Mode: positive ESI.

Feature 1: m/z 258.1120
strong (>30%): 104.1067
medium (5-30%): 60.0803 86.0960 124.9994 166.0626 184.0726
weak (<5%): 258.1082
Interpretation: Glycero-3-phosphocholine, C8H20NO6P, [M+H]+, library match (level 2). SMILES C[N+](C)(C)CCOP(=O)([O-])OCC(O)CO. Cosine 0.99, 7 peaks. Retention 16.1 min.

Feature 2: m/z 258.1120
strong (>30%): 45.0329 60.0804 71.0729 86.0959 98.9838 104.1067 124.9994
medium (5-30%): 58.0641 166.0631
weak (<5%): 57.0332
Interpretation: C8H20NO6P, seen as [M+H]+. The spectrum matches Glycero-3-phosphocholine, C[N+](C)(C)CCOP(=O)([O-])OCC(O)CO (MSI level 2). Retention 16.1 min.

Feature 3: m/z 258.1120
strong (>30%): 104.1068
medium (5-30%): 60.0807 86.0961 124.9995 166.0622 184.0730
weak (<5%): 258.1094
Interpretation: Glycero-3-phosphocholine, C8H20NO6P, [M+H]+, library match (level 2). SMILES C[N+](C)(C)CCOP(=O)([O-])OCC(O)CO. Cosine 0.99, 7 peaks. Retention 16.2 min.

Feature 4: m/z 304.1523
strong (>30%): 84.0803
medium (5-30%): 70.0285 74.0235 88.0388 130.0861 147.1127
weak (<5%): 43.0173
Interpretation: C12H22N3O6+; most likely C12H21N3O6 as [M+H]+. No structure assigned. Retention 16.0 min.

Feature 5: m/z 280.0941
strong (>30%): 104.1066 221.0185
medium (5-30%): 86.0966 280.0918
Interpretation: [M+Na]+ of C8H20NO6P: Glycero-3-phosphocholine, C[N+](C)(C)CCOP(=O)([O-])OCC(O)CO. Retention 16.3 min.
Ranked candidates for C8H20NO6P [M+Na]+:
- Glycero-3-phosphocholine, C[N+](C)(C)CCOP(=O)([O-])OCC(O)CO (98%)
- not listed (2%)

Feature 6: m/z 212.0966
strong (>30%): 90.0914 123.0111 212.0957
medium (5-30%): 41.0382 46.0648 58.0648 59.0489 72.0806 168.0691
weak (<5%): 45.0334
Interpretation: The ion is C7H18NO4S+. Likely class: Organic sulfonic acids and derivatives. Retention 16.2 min.

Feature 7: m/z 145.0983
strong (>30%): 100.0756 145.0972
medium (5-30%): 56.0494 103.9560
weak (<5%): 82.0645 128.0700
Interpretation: The ion is C6H13N2O2+. Retention 16.2 min.

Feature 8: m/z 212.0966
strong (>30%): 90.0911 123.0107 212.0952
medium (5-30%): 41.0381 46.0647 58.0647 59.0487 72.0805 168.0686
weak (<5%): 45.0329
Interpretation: The ion is C7H18NO4S+. Retention 16.1 min.

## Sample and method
Species: Mus musculus
MS platform: Agilent 6545 series quadrupole
Run details: mouse group: C; strain: C57BL/6; time: day 14; material: feces
Dataset: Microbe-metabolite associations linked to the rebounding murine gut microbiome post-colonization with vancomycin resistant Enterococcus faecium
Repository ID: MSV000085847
